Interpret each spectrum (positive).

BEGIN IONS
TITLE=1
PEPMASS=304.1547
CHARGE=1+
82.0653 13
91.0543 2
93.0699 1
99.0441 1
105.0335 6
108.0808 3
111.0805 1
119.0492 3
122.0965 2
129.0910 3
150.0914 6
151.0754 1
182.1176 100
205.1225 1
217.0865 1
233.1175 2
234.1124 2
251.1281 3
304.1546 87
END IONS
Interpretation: Putatively Cocaine (C17H21NO4, [M+H]+): COC(=O)C1C(OC(=O)c2ccccc2)CC2CCC1N2C. Class: Benzenoids / Benzene and substituted derivatives. RT = 307 s.
Peak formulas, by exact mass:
- 304.1546: C17H22NO4+ (precursor)
- 182.1176: C10H16NO2+ (piece *C1CC2CCC(C1C(=O)OC)N2C)
- 150.0914: C9H12NO+
- 122.0965: C8H12N+
- 119.0492: C8H7O+
- 108.0808: C7H10N+
- 105.0335: C7H5O+ benzoyl
- 91.0543: C7H7+
- 82.0653: C5H8N+

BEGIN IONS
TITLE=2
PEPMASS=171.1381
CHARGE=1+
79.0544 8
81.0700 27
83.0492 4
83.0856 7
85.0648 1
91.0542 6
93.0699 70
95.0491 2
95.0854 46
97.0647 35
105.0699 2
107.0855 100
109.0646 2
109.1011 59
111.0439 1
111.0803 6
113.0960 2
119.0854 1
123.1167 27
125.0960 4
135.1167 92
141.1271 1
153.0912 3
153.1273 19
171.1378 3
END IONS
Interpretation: Likely formula C10H18O2 ([M+H]+, ion C10H19O2+). (p = 0.96). RT = 301 s.
Structure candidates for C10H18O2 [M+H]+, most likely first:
- 3-propan-2-ylheptane-2,6-dione, CC(=O)CCC(C(C)=O)C(C)C: 0.10
- delta-Decalactone, CCCCCC1CCCC(=O)O1: 0.08
- decane-2,9-dione, CC(=O)CCCCCCC(C)=O: 0.04
- other: 0.78
Peak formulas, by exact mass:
- 171.1378: C10H19O2+ (precursor)
- 153.1273: C10H17O+ loss of H2O
- 135.1167: C10H15+ loss of 2 H2O
- 123.1167: C9H15+ loss of CH4O2
- 111.0803: C7H11O+ loss of C3H8O
- 109.1011: C8H13+ loss of C2H6O2
- 107.0855: C8H11+ loss of C2H8O2
- 97.0647: C6H9O+ loss of C4H10O
- 95.0854: C7H11+ loss of C3H8O2
- 93.0699: C7H9+ loss of C3H10O2
- 91.0542: C7H7+ loss of C3H12O2
- 83.0856: C6H11+ loss of C4H8O2
- 81.0700: C6H9+ loss of C4H10O2
- 79.0544: C6H7+ loss of C4H12O2

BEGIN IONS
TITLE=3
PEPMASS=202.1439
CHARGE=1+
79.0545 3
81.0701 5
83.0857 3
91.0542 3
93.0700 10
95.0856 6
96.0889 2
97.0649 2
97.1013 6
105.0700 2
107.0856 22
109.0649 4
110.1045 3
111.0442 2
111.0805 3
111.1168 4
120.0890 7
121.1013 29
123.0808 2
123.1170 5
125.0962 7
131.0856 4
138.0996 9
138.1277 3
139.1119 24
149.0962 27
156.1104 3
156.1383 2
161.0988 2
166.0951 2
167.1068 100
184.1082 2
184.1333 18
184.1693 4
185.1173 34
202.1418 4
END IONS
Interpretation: Likely formula C10H16O3 ([M+NH4]+, ion C10H20NO3+). Class: Lactones. (p = 0.95). RT = 297 s.
Structure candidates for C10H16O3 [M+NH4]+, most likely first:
- CC(=O)CCCCC1CCC(=O)O1 (in silico): 0.17
- CC(=O)CCC1CC(=O)OC1(C)C: 0.03
- 6,6-dimethyl-5-(2-oxopropyl)oxan-2-one, CC(=O)CC1CCC(=O)OC1(C)C: 0.03
- other: 0.77
Peak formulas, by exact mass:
- 202.1418: C10H20NO3+ (precursor)
- 185.1173: C10H17O3+ loss of NH3
- 184.1333: C10H18NO2+ loss of H2O
- 167.1068: C10H15O2+ loss of H2O + NH3
- 149.0962: C10H13O+ loss of 2 H2O + NH3
- 139.1119: C9H15O+ loss of CH5NO2
- 131.0856: C10H11+ loss of H9NO3
- 125.0962: C8H13O+ loss of C2H7NO2
- 123.1170: C9H15+ loss of CH5NO3
- 111.1168: C8H15+ loss of C2H5NO3
- 109.0649: C7H9O+ loss of C3H11NO2
- 107.0856: C8H11+ loss of C2H9NO3
- 97.1013: C7H13+
- 95.0856: C7H11+
- 93.0700: C7H9+
- 81.0701: C6H9+

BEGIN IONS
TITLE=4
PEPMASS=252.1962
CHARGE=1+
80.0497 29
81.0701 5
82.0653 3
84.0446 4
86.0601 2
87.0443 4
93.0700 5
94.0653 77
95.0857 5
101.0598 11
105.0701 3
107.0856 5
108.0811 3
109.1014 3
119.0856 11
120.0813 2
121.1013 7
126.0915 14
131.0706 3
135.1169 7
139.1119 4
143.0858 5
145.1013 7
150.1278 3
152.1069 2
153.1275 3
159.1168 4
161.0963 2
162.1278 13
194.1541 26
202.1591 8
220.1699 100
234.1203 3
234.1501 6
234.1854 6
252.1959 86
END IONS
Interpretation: The ion is C15H26NO2+. (p = 0.99). RT = 293 s.
Peak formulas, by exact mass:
- 252.1959: C15H26NO2+ (precursor)
- 234.1854: C15H24NO+ loss of H2O
- 220.1699: C14H22NO+ loss of CH4O
- 202.1591: C14H20N+ loss of CH6O2
- 194.1541: C12H20NO+ loss of C3H6O
- 162.1278: C11H16N+ loss of C4H10O2
- 159.1168: C12H15+ loss of C3H11NO2
- 135.1169: C10H15+
- 126.0915: C7H12NO+
- 119.0856: C9H11+
- 107.0856: C8H11+
- 101.0598: C5H9O2+
- 95.0857: C7H11+
- 94.0653: C6H8N+
- 93.0700: C7H9+
- 81.0701: C6H9+
- 80.0497: C5H6N+

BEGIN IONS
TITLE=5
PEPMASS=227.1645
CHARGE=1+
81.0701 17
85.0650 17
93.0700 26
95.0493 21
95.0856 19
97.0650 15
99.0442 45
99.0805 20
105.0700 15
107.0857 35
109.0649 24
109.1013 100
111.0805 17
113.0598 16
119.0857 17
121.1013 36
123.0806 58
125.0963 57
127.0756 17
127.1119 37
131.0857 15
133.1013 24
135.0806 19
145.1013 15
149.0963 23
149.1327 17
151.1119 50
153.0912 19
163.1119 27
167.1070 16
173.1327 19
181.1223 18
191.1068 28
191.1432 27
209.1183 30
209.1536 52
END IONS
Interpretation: Likely formula C13H22O3 ([M+H]+, ion C13H23O3+). (p = 0.87). RT = 291 s.
Structure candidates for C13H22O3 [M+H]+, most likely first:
- 6,6-dimethyl-2,5,10-undecanetrione, CC(=O)CCCC(C)(C)C(=O)CCC(C)=O: 0.19
- other: 0.81
Peak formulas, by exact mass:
- 209.1536: C13H21O2+ loss of H2O
- 191.1432: C13H19O+ loss of 2 H2O
- 181.1223: C11H17O2+ loss of C2H6O
- 173.1327: C13H17+ loss of 3 H2O
- 167.1070: C10H15O2+ loss of C3H8O
- 163.1119: C11H15O+ loss of C2H8O2
- 153.0912: C9H13O2+ loss of C4H10O
- 151.1119: C10H15O+ loss of C3H8O2
- 149.1327: C11H17+ loss of C2H6O3
- 149.0963: C10H13O+ loss of C3H10O2
- 145.1013: C11H13+ loss of C2H10O3
- 131.0857: C10H11+ loss of C3H12O3
- 127.1119: C8H15O+
- 127.0756: C7H11O2+
- 125.0963: C8H13O+
- 119.0857: C9H11+
- 113.0598: C6H9O2+
- 111.0805: C7H11O+
- 109.1013: C8H13+
- 109.0649: C7H9O+
- 107.0857: C8H11+
- 105.0700: C8H9+
- 99.0805: C6H11O+
- 99.0442: C5H7O2+
- 97.0650: C6H9O+
- 95.0856: C7H11+
- 95.0493: C6H7O+
- 93.0700: C7H9+
- 85.0650: C5H9O+
- 81.0701: C6H9+

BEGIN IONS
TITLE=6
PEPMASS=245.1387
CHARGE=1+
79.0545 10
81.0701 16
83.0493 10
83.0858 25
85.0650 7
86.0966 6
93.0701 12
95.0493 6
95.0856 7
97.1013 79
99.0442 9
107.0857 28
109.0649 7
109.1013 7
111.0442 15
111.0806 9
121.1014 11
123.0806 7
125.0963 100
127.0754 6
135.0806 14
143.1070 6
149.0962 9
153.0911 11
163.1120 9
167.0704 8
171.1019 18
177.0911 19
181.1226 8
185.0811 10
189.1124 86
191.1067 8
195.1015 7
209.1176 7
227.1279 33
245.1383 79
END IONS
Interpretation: The ion is C12H21O5+. (p = 0.99). RT = 288 s.
Peak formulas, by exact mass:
- 245.1383: C12H21O5+ (precursor)
- 227.1279: C12H19O4+ loss of H2O
- 209.1176: C12H17O3+ loss of 2 H2O
- 195.1015: C11H15O3+ loss of CH6O2
- 191.1067: C12H15O2+ loss of 3 H2O
- 189.1124: C9H17O4+ loss of C3H4O
- 185.0811: C9H13O4+ loss of C3H8O
- 181.1226: C11H17O2+ loss of CH2O2 + H2O
- 177.0911: C11H13O2+ loss of CH8O3
- 171.1019: C9H15O3+ loss of C3H6O2
- 167.0704: C9H11O3+ loss of C3H10O2
- 163.1120: C11H15O+ loss of CH6O4
- 153.0911: C9H13O2+ loss of C3H8O3
- 149.0962: C10H13O+ loss of C2H8O4
- 143.1070: C8H15O2+
- 135.0806: C9H11O+
- 127.0754: C7H11O2+
- 125.0963: C8H13O+
- 111.0806: C7H11O+
- 111.0442: C6H7O2+
- 109.1013: C8H13+
- 109.0649: C7H9O+
- 107.0857: C8H11+
- 99.0442: C5H7O2+
- 97.1013: C7H13+
- 95.0856: C7H11+
- 95.0493: C6H7O+
- 93.0701: C7H9+
- 85.0650: C5H9O+
- 83.0858: C6H11+
- 83.0493: C5H7O+
- 81.0701: C6H9+
- 79.0545: C6H7+

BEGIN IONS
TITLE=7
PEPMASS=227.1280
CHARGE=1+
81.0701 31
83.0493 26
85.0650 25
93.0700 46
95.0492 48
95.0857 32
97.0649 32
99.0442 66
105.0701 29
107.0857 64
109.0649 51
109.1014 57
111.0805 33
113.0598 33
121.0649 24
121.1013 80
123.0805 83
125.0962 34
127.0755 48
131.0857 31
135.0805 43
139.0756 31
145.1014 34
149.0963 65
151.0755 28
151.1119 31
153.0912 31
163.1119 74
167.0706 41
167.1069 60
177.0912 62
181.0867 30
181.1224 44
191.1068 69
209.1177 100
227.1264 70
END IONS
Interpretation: No annotation. RT = 286 s

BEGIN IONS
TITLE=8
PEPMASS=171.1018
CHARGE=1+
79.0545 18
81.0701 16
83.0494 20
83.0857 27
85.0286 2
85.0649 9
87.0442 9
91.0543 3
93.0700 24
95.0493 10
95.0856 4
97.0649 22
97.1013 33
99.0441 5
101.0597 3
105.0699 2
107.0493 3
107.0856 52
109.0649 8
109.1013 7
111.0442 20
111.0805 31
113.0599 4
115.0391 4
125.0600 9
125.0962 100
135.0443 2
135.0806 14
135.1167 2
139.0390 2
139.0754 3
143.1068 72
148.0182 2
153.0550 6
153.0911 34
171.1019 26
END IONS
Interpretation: The ion is C9H15O3+. (p = 1.00) Co-elutes with scan 6, which gives this ion as a fragment: possibly formed in the source. RT = 287 s.
Peak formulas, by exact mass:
- 171.1019: C9H15O3+ (precursor)
- 153.0911: C9H13O2+ loss of H2O
- 143.1068: C8H15O2+ loss of CO
- 135.0806: C9H11O+ loss of 2 H2O
- 125.0962: C8H13O+ loss of CH2O2
- 125.0600: C7H9O2+ loss of C2H6O
- 111.0805: C7H11O+ loss of C2H4O2
- 111.0442: C6H7O2+ loss of C3H8O
- 109.1013: C8H13+ loss of CH2O3
- 109.0649: C7H9O+ loss of C2H6O2
- 107.0856: C8H11+ loss of CH2O2 + H2O
- 99.0441: C5H7O2+ loss of C4H8O
- 97.1013: C7H13+ loss of C2H2O3
- 97.0649: C6H9O+ loss of C3H6O2
- 95.0493: C6H7O+ loss of C3H8O2
- 93.0700: C7H9+ loss of C2H6O3
- 87.0442: C4H7O2+ loss of C5H8O
- 85.0649: C5H9O+ loss of C4H6O2
- 83.0857: C6H11+ loss of C3H4O3
- 83.0494: C5H7O+ loss of C4H8O2
- 81.0701: C6H9+ loss of C3H6O3
- 79.0545: C6H7+ loss of C3H8O3

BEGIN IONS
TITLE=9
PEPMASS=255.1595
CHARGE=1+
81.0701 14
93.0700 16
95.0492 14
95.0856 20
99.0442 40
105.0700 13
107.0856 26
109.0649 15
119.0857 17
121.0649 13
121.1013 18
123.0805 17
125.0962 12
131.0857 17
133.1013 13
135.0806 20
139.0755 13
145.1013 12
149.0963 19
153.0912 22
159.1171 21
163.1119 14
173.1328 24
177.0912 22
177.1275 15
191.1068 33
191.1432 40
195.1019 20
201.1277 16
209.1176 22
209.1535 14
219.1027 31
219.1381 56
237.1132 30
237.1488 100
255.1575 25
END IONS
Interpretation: Likely formula C14H22O4 ([M+H]+, ion C14H23O4+). (p = 0.90). RT = 303 s.
Peak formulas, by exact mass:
- 255.1575: C14H23O4+ (precursor)
- 237.1488: C14H21O3+ loss of H2O
- 219.1381: C14H19O2+ loss of 2 H2O
- 209.1535: C13H21O2+ loss of CH2O2
- 209.1176: C12H17O3+ loss of C2H6O
- 201.1277: C14H17O+ loss of 3 H2O
- 195.1019: C11H15O3+ loss of C3H8O
- 191.1432: C13H19O+ loss of CH2O2 + H2O
- 191.1068: C12H15O2+ loss of C2H8O2
- 177.1275: C12H17O+ loss of C2H6O3
- 177.0912: C11H13O2+ loss of C3H10O2
- 173.1328: C13H17+ loss of CH6O4
- 163.1119: C11H15O+ loss of C3H8O3
- 159.1171: C12H15+ loss of C2H8O4
- 153.0912: C9H13O2+
- 149.0963: C10H13O+
- 145.1013: C11H13+
- 139.0755: C8H11O2+
- 135.0806: C9H11O+
- 131.0857: C10H11+
- 125.0962: C8H13O+
- 121.0649: C8H9O+
- 119.0857: C9H11+
- 109.0649: C7H9O+
- 107.0856: C8H11+
- 105.0700: C8H9+
- 99.0442: C5H7O2+
- 95.0856: C7H11+
- 95.0492: C6H7O+
- 93.0700: C7H9+
- 81.0701: C6H9+

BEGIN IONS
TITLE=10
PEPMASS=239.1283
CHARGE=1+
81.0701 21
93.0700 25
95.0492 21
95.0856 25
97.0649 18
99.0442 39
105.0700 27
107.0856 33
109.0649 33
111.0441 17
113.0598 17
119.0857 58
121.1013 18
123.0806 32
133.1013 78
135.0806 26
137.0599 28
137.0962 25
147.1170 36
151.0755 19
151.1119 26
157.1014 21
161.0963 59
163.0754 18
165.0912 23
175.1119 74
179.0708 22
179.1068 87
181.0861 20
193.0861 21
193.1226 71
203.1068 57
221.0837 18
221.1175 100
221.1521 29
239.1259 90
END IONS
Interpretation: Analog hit: artemisinin | CC1CCC2C(C)C(=O)OC3OC4(C)CCC1C32OO4 | [M+H-H2O]+ | delta -26.0157 | -C2H2. 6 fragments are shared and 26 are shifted. Ion formula C13H19O4+. The formula is firmer than the structure. RT = 306 s.
Peak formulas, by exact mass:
- 239.1259: C13H19O4+ (precursor)
- 221.1175: C13H17O3+ loss of H2O
- 203.1068: C13H15O2+ loss of 2 H2O
- 193.1226: C12H17O2+ loss of CH2O2
- 181.0861: C10H13O3+ loss of C3H6O
- 179.1068: C11H15O2+ loss of C2H4O2
- 175.1119: C12H15O+ loss of CH2O2 + H2O
- 165.0912: C10H13O2+ loss of C3H6O2
- 163.0754: C10H11O2+ loss of C3H8O2
- 161.0963: C11H13O+ loss of C2H6O3
- 157.1014: C12H13+ loss of CH6O4
- 151.1119: C10H15O+ loss of C3H4O3
- 151.0755: C9H11O2+ loss of C4H8O2
- 147.1170: C11H15+ loss of C2H4O4
- 137.0962: C9H13O+
- 135.0806: C9H11O+
- 119.0857: C9H11+
- 109.0649: C7H9O+
- 107.0856: C8H11+
- 105.0700: C8H9+
- 99.0442: C5H7O2+
- 97.0649: C6H9O+
- 95.0856: C7H11+
- 95.0492: C6H7O+
- 93.0700: C7H9+
- 81.0701: C6H9+

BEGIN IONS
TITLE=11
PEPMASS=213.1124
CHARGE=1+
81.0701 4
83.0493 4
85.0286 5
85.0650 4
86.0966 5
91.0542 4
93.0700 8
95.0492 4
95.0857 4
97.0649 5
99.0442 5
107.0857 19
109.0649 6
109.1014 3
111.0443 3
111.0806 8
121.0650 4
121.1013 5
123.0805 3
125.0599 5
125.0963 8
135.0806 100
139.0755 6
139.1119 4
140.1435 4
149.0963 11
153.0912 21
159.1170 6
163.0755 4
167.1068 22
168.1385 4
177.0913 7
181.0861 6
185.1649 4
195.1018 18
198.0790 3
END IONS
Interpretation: The ion is C11H17O4+. (p = 1.00). RT = 292 s.
Peak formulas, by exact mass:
- 195.1018: C11H15O3+ loss of H2O
- 181.0861: C10H13O3+ loss of CH4O
- 177.0913: C11H13O2+ loss of 2 H2O
- 167.1068: C10H15O2+ loss of CH2O2
- 163.0755: C10H11O2+ loss of CH6O2
- 153.0912: C9H13O2+ loss of C2H4O2
- 149.0963: C10H13O+ loss of CH2O2 + H2O
- 139.0755: C8H11O2+ loss of C3H6O2
- 135.0806: C9H11O+ loss of C2H6O3
- 125.0963: C8H13O+ loss of C3H4O3
- 125.0599: C7H9O2+ loss of C4H8O2
- 121.0650: C8H9O+ loss of C3H8O3
- 111.0806: C7H11O+
- 109.0649: C7H9O+
- 107.0857: C8H11+
- 99.0442: C5H7O2+
- 97.0649: C6H9O+
- 95.0492: C6H7O+
- 93.0700: C7H9+
- 85.0286: C4H5O2+

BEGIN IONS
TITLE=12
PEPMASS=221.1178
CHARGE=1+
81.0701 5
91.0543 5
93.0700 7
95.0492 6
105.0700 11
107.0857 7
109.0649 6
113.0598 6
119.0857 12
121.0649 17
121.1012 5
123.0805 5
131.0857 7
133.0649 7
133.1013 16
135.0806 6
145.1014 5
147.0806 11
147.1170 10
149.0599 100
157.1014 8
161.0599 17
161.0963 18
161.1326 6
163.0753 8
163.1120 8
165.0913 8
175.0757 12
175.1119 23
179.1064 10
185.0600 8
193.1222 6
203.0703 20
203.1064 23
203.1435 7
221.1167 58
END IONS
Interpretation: The ion is C13H17O3+. (p = 1.00). RT = 295 s.
Peak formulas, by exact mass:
- 221.1167: C13H17O3+ (precursor)
- 203.1064: C13H15O2+ loss of H2O
- 193.1222: C12H17O2+ loss of CO
- 179.1064: C11H15O2+ loss of C2H2O
- 175.1119: C12H15O+ loss of CH2O2
- 175.0757: C11H11O2+ loss of C2H6O
- 165.0913: C10H13O2+ loss of C3H4O
- 163.1120: C11H15O+ loss of C2H2O2
- 163.0753: C10H11O2+ loss of C3H6O
- 161.0963: C11H13O+ loss of C2H4O2
- 161.0599: C10H9O2+ loss of C3H8O
- 157.1014: C12H13+ loss of CH2O2 + H2O
- 149.0599: C9H9O2+ loss of C4H8O
- 147.1170: C11H15+ loss of C2H2O3
- 147.0806: C10H11O+ loss of C3H6O2
- 145.1014: C11H13+ loss of C2H4O3
- 135.0806: C9H11O+ loss of C4H6O2
- 133.0649: C9H9O+ loss of C4H8O2
- 131.0857: C10H11+ loss of C3H6O3
- 121.0649: C8H9O+
- 119.0857: C9H11+
- 113.0598: C6H9O2+
- 109.0649: C7H9O+
- 107.0857: C8H11+
- 105.0700: C8H9+
- 95.0492: C6H7O+
- 93.0700: C7H9+
- 91.0543: C7H7+
- 81.0701: C6H9+

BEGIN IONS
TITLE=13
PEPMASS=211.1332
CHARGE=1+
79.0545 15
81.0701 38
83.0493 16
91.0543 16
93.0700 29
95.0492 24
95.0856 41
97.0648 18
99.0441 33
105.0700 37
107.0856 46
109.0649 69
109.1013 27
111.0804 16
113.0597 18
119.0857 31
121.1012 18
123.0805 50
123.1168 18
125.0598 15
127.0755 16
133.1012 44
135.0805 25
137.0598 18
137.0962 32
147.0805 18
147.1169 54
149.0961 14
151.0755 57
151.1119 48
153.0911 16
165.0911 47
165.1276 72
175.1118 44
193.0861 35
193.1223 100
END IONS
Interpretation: Likely formula C12H18O3 ([M+H]+, ion C12H19O3+). (p = 0.84). RT = 303 s.
Peak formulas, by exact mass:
- 193.1223: C12H17O2+ loss of H2O
- 175.1118: C12H15O+ loss of 2 H2O
- 165.1276: C11H17O+ loss of CH2O2
- 165.0911: C10H13O2+ loss of C2H6O
- 153.0911: C9H13O2+ loss of C3H6O
- 151.1119: C10H15O+ loss of C2H4O2
- 151.0755: C9H11O2+ loss of C3H8O
- 149.0961: C10H13O+ loss of C2H6O2
- 147.1169: C11H15+ loss of CH2O2 + H2O
- 147.0805: C10H11O+ loss of C2H8O2
- 137.0962: C9H13O+ loss of C3H6O2
- 137.0598: C8H9O2+ loss of C4H10O
- 135.0805: C9H11O+ loss of C3H8O2
- 127.0755: C7H11O2+ loss of C5H8O
- 125.0598: C7H9O2+ loss of C5H10O
- 123.1168: C9H15+ loss of C3H4O3
- 119.0857: C9H11+ loss of C3H8O3
- 113.0597: C6H9O2+ loss of C6H10O
- 111.0804: C7H11O+
- 109.1013: C8H13+
- 109.0649: C7H9O+
- 107.0856: C8H11+
- 105.0700: C8H9+
- 99.0441: C5H7O2+
- 97.0648: C6H9O+
- 95.0856: C7H11+
- 95.0492: C6H7O+
- 93.0700: C7H9+
- 91.0543: C7H7+
- 83.0493: C5H7O+
- 81.0701: C6H9+
- 79.0545: C6H7+

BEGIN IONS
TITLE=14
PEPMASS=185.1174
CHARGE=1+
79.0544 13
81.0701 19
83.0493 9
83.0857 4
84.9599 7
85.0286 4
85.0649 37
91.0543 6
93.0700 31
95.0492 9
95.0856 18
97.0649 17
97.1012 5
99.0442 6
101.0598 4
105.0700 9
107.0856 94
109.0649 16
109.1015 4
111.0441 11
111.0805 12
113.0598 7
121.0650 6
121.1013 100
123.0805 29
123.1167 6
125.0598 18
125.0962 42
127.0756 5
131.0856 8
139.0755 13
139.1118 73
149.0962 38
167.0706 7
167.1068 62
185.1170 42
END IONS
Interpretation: Likely formula C10H16O3 ([M+H]+, ion C10H17O3+). (p = 0.89). RT = 307 s.
Peak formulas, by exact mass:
- 185.1170: C10H17O3+ (precursor)
- 167.1068: C10H15O2+ loss of H2O
- 149.0962: C10H13O+ loss of 2 H2O
- 139.1118: C9H15O+ loss of CH2O2
- 139.0755: C8H11O2+ loss of C2H6O
- 131.0856: C10H11+ loss of 3 H2O
- 127.0756: C7H11O2+ loss of C3H6O
- 125.0962: C8H13O+ loss of C2H4O2
- 125.0598: C7H9O2+ loss of C3H8O
- 123.1167: C9H15+ loss of CH2O3
- 121.0650: C8H9O+ loss of C2H8O2
- 113.0598: C6H9O2+ loss of C4H8O
- 111.0805: C7H11O+ loss of C3H6O2
- 111.0441: C6H7O2+ loss of C4H10O
- 109.1015: C8H13+ loss of C2H4O3
- 109.0649: C7H9O+ loss of C3H8O2
- 107.0856: C8H11+ loss of C2H6O3
- 105.0700: C8H9+ loss of C2H8O3
- 101.0598: C5H9O2+ loss of C5H8O
- 99.0442: C5H7O2+ loss of C5H10O
- 97.1012: C7H13+ loss of C3H4O3
- 97.0649: C6H9O+ loss of C4H8O2
- 95.0856: C7H11+ loss of C3H6O3
- 95.0492: C6H7O+ loss of C4H10O2
- 93.0700: C7H9+ loss of C3H8O3
- 91.0543: C7H7+ loss of C3H10O3
- 85.0649: C5H9O+
- 83.0857: C6H11+
- 83.0493: C5H7O+
- 81.0701: C6H9+
- 79.0544: C6H7+

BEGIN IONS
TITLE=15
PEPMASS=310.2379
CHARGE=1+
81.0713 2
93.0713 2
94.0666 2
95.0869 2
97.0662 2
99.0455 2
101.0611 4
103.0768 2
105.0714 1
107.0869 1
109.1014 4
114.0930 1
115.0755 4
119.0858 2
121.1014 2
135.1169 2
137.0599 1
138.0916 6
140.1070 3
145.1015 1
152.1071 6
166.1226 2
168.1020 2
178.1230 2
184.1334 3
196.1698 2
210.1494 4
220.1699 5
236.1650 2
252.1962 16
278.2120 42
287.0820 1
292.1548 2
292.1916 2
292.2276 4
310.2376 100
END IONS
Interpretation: The ion is C18H32NO3+. (p = 0.94). RT = 290 s.
Peak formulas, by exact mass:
- 310.2376: C18H32NO3+ (precursor)
- 292.2276: C18H30NO2+ loss of H2O
- 278.2120: C17H28NO2+ loss of CH4O
- 252.1962: C15H26NO2+ loss of C3H6O
- 236.1650: C14H22NO2+ loss of C4H10O
- 220.1699: C14H22NO+ loss of C4H10O2
- 210.1494: C12H20NO2+
- 196.1698: C12H22NO+
- 184.1334: C10H18NO2+
- 168.1020: C9H14NO2+
- 152.1071: C9H14NO+
- 140.1070: C8H14NO+
- 138.0916: C8H12NO+
- 135.1169: C10H15+
- 119.0858: C9H11+
- 115.0755: C6H11O2+
- 109.1014: C8H13+

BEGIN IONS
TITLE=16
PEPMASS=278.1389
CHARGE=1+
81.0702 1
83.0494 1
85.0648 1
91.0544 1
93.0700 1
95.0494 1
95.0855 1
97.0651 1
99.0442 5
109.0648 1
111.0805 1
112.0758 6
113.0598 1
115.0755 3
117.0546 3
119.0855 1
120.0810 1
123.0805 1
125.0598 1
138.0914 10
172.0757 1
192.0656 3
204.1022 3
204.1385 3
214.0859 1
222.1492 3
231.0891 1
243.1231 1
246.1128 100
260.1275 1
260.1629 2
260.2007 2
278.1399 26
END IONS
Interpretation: Likely formula C15H19NO4 ([M+H]+, ion C15H20NO4+). (p = 0.82). RT = 286 s.
Peak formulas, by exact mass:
- 278.1399: C15H20NO4+ (precursor)
- 246.1128: C14H16NO3+ loss of CH4O
- 138.0914: C8H12NO+
- 112.0758: C6H10NO+
- 99.0442: C5H7O2+

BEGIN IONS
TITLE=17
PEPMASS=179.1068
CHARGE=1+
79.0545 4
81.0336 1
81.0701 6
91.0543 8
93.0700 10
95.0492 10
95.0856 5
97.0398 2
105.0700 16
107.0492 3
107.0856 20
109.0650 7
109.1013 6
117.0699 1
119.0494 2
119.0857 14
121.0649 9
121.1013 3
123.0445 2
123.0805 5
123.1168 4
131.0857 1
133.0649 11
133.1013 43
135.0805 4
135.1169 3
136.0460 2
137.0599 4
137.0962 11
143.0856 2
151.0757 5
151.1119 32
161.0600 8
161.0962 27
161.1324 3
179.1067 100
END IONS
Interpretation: The ion is C11H15O2+. (p = 1.00). RT = 297 s.
Peak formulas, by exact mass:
- 179.1067: C11H15O2+ (precursor)
- 161.0962: C11H13O+ loss of H2O
- 151.1119: C10H15O+ loss of CO
- 151.0757: C9H11O2+ loss of C2H4
- 143.0856: C11H11+ loss of 2 H2O
- 137.0962: C9H13O+ loss of C2H2O
- 137.0599: C8H9O2+ loss of C3H6
- 135.1169: C10H15+ loss of CO2
- 135.0805: C9H11O+ loss of C2H4O
- 133.0649: C9H9O+ loss of C2H6O
- 123.1168: C9H15+ loss of C2O2
- 123.0445: C7H7O2+ loss of C4H8
- 121.0649: C8H9O+ loss of C3H6O
- 119.0857: C9H11+ loss of C2H4O2
- 119.0494: C8H7O+ loss of C3H8O
- 109.1013: C8H13+ loss of C3H2O2
- 109.0650: C7H9O+ loss of C4H6O
- 107.0856: C8H11+ loss of C3H4O2
- 107.0492: C7H7O+ loss of C4H8O
- 105.0700: C8H9+ loss of C3H6O2
- 95.0856: C7H11+ loss of C4H4O2
- 95.0492: C6H7O+ loss of C5H8O
- 93.0700: C7H9+ loss of C4H6O2
- 91.0543: C7H7+ loss of C4H8O2
- 81.0701: C6H9+ loss of C5H6O2
- 79.0545: C6H7+

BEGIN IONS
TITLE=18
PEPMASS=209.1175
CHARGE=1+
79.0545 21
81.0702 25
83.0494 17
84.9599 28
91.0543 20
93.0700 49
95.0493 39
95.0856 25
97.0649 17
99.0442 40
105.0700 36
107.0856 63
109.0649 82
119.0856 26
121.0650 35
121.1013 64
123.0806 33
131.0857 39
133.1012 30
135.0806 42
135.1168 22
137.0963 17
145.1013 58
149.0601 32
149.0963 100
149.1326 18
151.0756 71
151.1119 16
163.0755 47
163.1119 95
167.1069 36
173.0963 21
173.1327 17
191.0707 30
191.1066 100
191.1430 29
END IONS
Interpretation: No confident match or formula. RT = 296 s

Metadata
Source given for the study: environmental samples
Instrument: Q Exactive
Study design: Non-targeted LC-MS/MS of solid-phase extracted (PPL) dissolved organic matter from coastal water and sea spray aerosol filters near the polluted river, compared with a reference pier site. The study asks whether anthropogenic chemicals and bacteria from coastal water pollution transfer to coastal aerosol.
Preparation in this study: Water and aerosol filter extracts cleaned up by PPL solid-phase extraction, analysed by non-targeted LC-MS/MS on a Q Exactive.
Material: aerosol filter extract
Project: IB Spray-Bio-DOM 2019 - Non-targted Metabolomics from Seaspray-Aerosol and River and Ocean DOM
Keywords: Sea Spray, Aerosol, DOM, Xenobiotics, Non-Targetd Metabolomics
